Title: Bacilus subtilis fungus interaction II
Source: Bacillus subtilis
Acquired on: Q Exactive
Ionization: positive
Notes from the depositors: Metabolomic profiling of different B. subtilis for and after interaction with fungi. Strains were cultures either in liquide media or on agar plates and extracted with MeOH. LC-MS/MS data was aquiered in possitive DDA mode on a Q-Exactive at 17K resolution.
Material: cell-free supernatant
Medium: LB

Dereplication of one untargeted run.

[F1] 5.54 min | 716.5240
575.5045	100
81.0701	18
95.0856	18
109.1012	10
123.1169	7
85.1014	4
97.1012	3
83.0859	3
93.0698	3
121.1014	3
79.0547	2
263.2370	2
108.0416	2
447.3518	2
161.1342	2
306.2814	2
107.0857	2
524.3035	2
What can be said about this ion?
[M+H]+ of PE 34:2, C39H74NO8P (rule-based lipid annotation).
Peak assignments: m/z 81.0701 C6H9+ | m/z 95.0856 C7H11+ | m/z 109.1012 C8H13+ | m/z 123.1169 C9H15+ | m/z 575.5045 C37H67O4+

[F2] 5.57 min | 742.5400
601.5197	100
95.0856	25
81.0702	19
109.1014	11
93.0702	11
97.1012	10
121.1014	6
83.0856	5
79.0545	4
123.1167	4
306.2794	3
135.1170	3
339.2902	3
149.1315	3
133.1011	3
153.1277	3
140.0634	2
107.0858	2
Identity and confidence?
PE 36:3, C41H76NO8P, [M+H]+; phosphatidylethanolamine by its class-specific fragments. Sum composition; the individual chains are not resolved.
Peak assignments: m/z 79.0545 C6H7+ | m/z 81.0702 C6H9+ | m/z 83.0856 C6H11+ | m/z 93.0702 C7H9+ | m/z 95.0856 C7H11+ | m/z 97.1012 C7H13+ | m/z 109.1014 C8H13+ | m/z 121.1014 C9H13+ | m/z 601.5197 C39H69O4+

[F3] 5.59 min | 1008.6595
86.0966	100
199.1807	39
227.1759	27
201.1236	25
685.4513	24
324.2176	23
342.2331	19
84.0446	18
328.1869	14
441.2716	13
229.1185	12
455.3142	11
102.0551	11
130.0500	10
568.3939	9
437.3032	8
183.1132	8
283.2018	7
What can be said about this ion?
C51H89N7O13, seen as [M+H]+. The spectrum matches Surfactin A, N1C(=O)C(CC(=O)O)NC(=O)C(C(C)C)NC(=O)C(CC(C)C)NC(=O)C(CC(C)C)NC(=O)C(CCC(=O)O)NC(=O)CC(CCCCCCCC(C)C)OC(=O)C(CC(C)C)NC(=O)C1CC(C)C (MSI level 2). Isomers are not excluded.
Peak assignments: m/z 84.0446 C4H6NO+ | m/z 86.0966 C5H12N+ | m/z 102.0551 C4H8NO2+ | m/z 130.0500 C5H8NO3+ | m/z 183.1132 C9H15N2O2+ | m/z 199.1807 C11H23N2O+ | m/z 201.1236 C9H17N2O3+ | m/z 227.1759 C12H23N2O2+ | m/z 229.1185 C10H17N2O4+ | m/z 283.2018 C15H27N2O3+ | m/z 342.2331 C26H30+•

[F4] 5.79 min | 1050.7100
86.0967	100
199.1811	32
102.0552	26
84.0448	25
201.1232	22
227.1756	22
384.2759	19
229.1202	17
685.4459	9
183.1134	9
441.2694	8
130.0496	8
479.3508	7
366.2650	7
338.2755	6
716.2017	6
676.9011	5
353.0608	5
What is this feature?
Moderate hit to Surfactin D, CC(C)CCCCCCCCCCC1CC(=O)NC(CCC(=O)O)C(=O)NC(CC(C)C)C(=O)NC(CC(C)C)C(=O)NC(C(C)C)C(=O)NC(CC(=O)O)C(=O)NC(CC(C)C)C(=O)NC(CC(C)C)C(=O)O1; C54H95N7O13 as [M+H]+. The formula is firmer than the structure. The spectrum does not place double bonds or branches.
Peak assignments: m/z 84.0448 C4H6NO+ | m/z 86.0967 C5H12N+ | m/z 102.0552 C4H8NO2+ | m/z 130.0496 C5H8NO3+ | m/z 183.1134 C9H15N2O2+ | m/z 199.1811 C11H23N2O+ | m/z 201.1232 C9H17N2O3+ | m/z 227.1756 C12H23N2O2+ | m/z 229.1202 C11H13N6+

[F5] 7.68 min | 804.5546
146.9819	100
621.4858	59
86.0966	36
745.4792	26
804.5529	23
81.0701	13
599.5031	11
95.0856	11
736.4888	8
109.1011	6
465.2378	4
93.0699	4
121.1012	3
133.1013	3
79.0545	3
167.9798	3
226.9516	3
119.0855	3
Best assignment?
Tentative: PC 36:4 (C44H80NO8P, [M+Na]+).
Peak assignments: m/z 79.0545 C6H7+ | m/z 81.0701 C6H9+ | m/z 86.0966 C5H12N+ | m/z 93.0699 C7H9+ | m/z 95.0856 C7H11+ | m/z 109.1011 C8H13+ | m/z 119.0855 C9H11+ | m/z 121.1012 C9H13+ | m/z 133.1013 C10H13+ | m/z 146.9819 C2H5NaO4P+ | m/z 745.4792 C41H71NaO8P+ (C3H9N lost) | m/z 804.5529 C44H80NNaO8P+ precursor
